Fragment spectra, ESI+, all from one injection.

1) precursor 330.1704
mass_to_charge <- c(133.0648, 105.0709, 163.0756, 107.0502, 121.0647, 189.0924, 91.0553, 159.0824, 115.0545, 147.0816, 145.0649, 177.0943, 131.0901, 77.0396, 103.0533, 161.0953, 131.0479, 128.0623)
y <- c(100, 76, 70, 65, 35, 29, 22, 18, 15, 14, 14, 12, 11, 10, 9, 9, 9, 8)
label <- c("C9H9O+", NA, "C10H11O2+", "C7H7O+", "C8H9O+", "C12H13O2+", "C7H7+", NA, "C9H7+", "C10H11O+", "C10H9O+", NA, NA, "C6H5+", "C8H7+", NA, NA, NA)
C19H20O4, [M+NH4]+: 2,2`-{Methylenebis[(4,1-phenylene)oxymethylene]}bis(oxirane) or an isomer (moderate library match). c1(OCC2CO2)ccc(Cc2ccc(OCC3CO3)cc2)cc1. Observed at 10.0 min.

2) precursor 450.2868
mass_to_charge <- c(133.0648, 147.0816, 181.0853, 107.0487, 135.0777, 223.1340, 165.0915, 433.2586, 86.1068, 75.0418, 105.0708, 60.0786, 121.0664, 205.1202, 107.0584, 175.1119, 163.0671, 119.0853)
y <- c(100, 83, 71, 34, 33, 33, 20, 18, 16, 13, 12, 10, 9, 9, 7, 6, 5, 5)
label <- c("C9H9O+", "C10H11O+", "C10H13O3+", "C7H7O+", NA, "C13H19O3+", "C10H13O2+", "C25H37O6+", NA, NA, "C8H9+", NA, "C8H9O+", NA, NA, "C12H15O+", NA, "C9H11+")
Likely formula C25H36O6 ([M+NH4]+, ion C25H40NO6+). Likely class: Benzene and substituted derivatives. Observed at 10.0 min.

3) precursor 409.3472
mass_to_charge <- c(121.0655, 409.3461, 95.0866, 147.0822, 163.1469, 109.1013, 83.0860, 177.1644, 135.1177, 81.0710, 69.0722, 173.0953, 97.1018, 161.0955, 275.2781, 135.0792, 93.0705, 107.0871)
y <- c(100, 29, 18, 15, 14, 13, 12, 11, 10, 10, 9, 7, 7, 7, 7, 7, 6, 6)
label <- c("C8H9O+", "precursor", "C7H11+", NA, "C12H19+", "C8H13+", "C6H11+", "C13H21+", "C10H15+", "C6H9+", NA, "C12H13O+", "C7H13+", "C11H13O+", NA, "C9H11O+", "C7H9+", "C8H11+")
Likely formula C29H44O ([M+H]+, ion C29H45O+). Likely class: Steroids and steroid derivatives. Observed at 10.0 min.
Candidates for C29H44O [M+H]+, with the chance of each: C=C(C)C(CC)CCC(C)C1CCC2C3CCC4=CC(=O)C=CC4(C)C3CCC12C (in silico), p=14% | something else, p=86%

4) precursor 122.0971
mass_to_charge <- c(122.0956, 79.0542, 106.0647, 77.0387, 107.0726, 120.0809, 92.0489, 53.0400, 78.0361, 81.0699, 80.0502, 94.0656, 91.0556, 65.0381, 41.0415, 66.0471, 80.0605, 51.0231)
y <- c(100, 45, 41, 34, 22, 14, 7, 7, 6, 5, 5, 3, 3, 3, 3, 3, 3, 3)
label <- c("precursor", "C6H7+", "C7H8N+", "C6H5+", NA, NA, "C6H6N+", "C4H5+", NA, "C6H9+", "C5H6N+", "C6H8N+", "C7H7+", "C5H5+", NA, NA, NA, "C4H3+")
Composition C8H12N+; not identified further. Likely class: Pyridines and derivatives. Observed at 10.0 min.

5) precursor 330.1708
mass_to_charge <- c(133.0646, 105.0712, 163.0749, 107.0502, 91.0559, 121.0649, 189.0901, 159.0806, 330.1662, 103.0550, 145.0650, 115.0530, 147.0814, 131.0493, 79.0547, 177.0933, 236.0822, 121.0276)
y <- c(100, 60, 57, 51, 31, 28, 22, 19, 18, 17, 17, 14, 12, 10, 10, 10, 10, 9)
label <- c("C9H9O+", NA, "C10H11O2+", "C7H7O+", "C7H7+", "C8H9O+", "C12H13O2+", "C11H11O+", NA, "C8H7+", "C10H9O+", "C9H7+", "C10H11O+", NA, "C6H7+", NA, NA, NA)
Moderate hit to 2,2`-{Methylenebis[(4,1-phenylene)oxymethylene]}bis(oxirane), c1cc(OCC2CO2)ccc1Cc1ccc(OCC2CO2)cc1; C19H20O4 as [M+NH4]+. The formula is firmer than the structure. Observed at 10.0 min.

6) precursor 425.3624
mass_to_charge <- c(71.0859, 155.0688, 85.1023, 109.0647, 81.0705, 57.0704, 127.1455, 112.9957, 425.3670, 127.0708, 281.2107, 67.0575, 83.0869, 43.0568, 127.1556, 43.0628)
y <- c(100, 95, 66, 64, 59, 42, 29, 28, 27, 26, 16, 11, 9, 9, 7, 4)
label <- c("C5H11+ from *CCC(C)C", "C8H11O3+", "C6H13+ from *CCCC(C)C", "C7H9O+", "C6H9+", "C4H9+ from *CC(C)C", NA, NA, "precursor", NA, "C17H29O3+ from *C(=O)C1CCCCC1C(=O)OCCCCCCC(C)C", NA, NA, NA, NA, NA)
[M+H]+, C26H48O4, CC(C)CCCCCCOC(=O)C1CCCCC1C(=O)OCCCCCCC(C)C, DINCH [level 2]. Observed at 10.1 min.

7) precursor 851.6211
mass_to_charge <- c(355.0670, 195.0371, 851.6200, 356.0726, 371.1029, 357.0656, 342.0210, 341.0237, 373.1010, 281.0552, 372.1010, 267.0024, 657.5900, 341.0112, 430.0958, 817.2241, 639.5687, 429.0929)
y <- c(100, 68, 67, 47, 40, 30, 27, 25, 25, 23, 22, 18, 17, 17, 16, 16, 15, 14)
Not annotated. Observed at 10.1 min.

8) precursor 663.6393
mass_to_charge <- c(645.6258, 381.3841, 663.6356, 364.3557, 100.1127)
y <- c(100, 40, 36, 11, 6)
label <- c("C42H81N2O2+", "C24H49N2O+", "precursor", "C24H46NO+", "C6H14N+")
Best ion formula, uncertain: C42H83N2O3+. Likely class: Fatty Acyls. Observed at 10.1 min.

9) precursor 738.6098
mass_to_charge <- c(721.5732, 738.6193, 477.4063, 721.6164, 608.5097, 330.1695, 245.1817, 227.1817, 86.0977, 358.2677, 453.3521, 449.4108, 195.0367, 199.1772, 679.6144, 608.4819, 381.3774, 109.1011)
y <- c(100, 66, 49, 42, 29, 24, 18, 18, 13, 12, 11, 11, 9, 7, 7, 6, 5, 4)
Unassigned. Observed at 10.2 min.

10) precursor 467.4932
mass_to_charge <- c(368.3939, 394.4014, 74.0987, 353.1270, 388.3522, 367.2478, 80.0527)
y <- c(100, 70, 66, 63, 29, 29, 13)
Unknown. Observed at 10.3 min.

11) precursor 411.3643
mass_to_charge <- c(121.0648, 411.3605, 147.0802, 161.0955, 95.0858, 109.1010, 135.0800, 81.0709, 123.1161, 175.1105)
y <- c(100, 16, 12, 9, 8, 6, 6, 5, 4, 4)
label <- c("C8H9O+", "precursor", "C10H11O+", "C11H13O+", "C7H11+", "C8H13+", "C9H11O+", "C6H9+", "C9H15+", "C12H15O+")
Composition C29H47O+; not identified further. Observed at 10.4 min.
Candidates for C29H46O [M+H]+, with the chance of each: stigmast-1,4-dien-3-one, CCC(CCC(C)C1CCC2C3CCC4=CC(=O)C=CC4(C)C3CCC12C)C(C)C, p=40% | 5DFB5B8A-B23B-476A-A16D-E3081D5A7195, CCC(CCC(C)C1CCC2C3CCC4=CC=CC(=O)C4(C)C3CCC12C)C(C)C, p=4% | something else, p=56%

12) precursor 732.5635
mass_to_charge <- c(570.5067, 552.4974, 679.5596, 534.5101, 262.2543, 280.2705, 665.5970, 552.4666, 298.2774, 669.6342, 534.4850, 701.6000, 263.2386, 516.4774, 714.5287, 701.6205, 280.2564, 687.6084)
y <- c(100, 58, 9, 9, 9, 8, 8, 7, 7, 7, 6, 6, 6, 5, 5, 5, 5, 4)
label <- c("C34H68NO5+", "C34H66NO4+", NA, NA, "C18H32N+", NA, NA, "C33H62NO5+", NA, NA, "C34H64NO3+", NA, "C18H31O+", NA, NA, NA, NA, NA)
Likely formula C40H77NO10 ([M+H]+, ion C40H78NO10+). Likely class: Sphingolipids. Observed at 10.4 min.

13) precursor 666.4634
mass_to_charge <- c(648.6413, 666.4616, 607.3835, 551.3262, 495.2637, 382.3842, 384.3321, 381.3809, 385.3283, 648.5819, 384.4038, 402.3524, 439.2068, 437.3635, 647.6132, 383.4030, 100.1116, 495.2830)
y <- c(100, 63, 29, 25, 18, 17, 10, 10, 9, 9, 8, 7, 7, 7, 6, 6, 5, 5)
No annotation. Observed at 10.4 min.

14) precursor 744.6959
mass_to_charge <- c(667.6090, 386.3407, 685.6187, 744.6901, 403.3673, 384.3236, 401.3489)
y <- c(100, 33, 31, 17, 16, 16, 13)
No annotation. Observed at 10.4 min.

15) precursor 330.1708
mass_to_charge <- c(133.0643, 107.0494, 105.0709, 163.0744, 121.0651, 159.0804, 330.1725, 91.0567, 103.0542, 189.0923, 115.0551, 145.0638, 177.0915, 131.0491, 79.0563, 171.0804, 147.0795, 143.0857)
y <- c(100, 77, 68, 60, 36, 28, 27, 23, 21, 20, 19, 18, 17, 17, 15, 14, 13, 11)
label <- c("C9H9O+", "C7H7O+", NA, "C10H11O2+", "C8H9O+", "C11H11O+", "precursor", NA, "C8H7+", "C12H13O2+", "C9H7+", "C10H9O+", NA, NA, NA, "C12H11O+", "C10H11O+", "C11H11+")
Level 3: C19H20O4 | [M+NH4]+ | 2,2`-{Methylenebis[(4,1-phenylene)oxymethylene]}bis(oxirane) or isomer | c1cc(Cc2ccc(OCC3CO3)cc2)ccc1OCC1CO1. Observed at 10.6 min.

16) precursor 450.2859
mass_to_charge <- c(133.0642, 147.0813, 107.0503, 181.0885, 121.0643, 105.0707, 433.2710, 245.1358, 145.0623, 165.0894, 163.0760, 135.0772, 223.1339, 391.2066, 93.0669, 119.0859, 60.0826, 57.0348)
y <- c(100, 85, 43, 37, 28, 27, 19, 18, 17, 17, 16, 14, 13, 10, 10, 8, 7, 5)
label <- c("C9H9O+", "C10H11O+", "C7H7O+", NA, "C8H9O+", "C8H9+", NA, NA, NA, NA, "C10H11O2+", NA, "C13H19O3+", NA, NA, "C9H11+", NA, "C3H5O+")
Composition C25H40NO6+; not identified further. Likely class: Benzene and substituted derivatives. Observed at 10.6 min.

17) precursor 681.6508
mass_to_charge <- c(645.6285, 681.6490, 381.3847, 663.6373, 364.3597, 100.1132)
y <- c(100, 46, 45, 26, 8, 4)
label <- c("C42H81N2O2+", "precursor", "C24H49N2O+", "C42H83N2O3+", "C24H46NO+", "C6H14N+")
Composition C42H85N2O4+; not identified further. Likely class: Fatty Acyls. Observed at 10.6 min.

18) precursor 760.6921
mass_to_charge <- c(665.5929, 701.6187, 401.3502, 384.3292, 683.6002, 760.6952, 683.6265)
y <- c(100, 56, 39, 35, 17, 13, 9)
Unknown. Observed at 10.6 min.

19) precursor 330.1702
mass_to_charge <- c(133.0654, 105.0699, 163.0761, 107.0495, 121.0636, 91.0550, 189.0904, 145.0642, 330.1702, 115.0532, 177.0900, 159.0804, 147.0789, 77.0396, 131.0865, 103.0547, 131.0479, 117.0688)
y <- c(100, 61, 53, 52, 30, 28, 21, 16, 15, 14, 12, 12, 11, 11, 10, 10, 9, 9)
label <- c("C9H9O+", NA, "C10H11O2+", "C7H7O+", "C8H9O+", "C7H7+", "C12H13O2+", "C10H9O+", "precursor", "C9H7+", NA, "C11H11O+", "C10H11O+", "C6H5+", NA, "C8H7+", NA, "C9H9+")
Formula C19H20O4, ion [M+NH4]+. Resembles 2,2`-{Methylenebis[(4,1-phenylene)oxymethylene]}bis(oxirane) (c1cc(Cc2ccc(OCC3CO3)cc2)ccc1OCC1CO1) but not peak for peak; possibly an isomer. Observed at 10.6 min.

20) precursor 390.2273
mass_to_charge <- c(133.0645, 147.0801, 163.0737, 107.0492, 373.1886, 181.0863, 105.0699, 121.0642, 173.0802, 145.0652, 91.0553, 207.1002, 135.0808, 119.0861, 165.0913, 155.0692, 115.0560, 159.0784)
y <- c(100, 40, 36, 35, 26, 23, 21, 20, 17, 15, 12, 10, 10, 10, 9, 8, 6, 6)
label <- c("C9H9O+", "C10H11O+", NA, "C7H7O+", NA, "C10H13O3+", "C8H9+", "C8H9O+", "C8H13O4+", "C10H9O+", "C7H7+", "C12H15O3+", "C9H11O+", "C9H11+", "C10H13O2+", "C8H11O3+", NA, NA)
Composition C22H32NO5+; not identified further. Observed at 10.6 min.

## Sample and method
Source given for the study: unidentified soil organisms
Acquired on: TripleTOF 5600
Method: positive mode, TripleTOF 5600
Material: soil
Project: Nitrogen deposition soil samples
Keywords: untargeted soil metabolomics
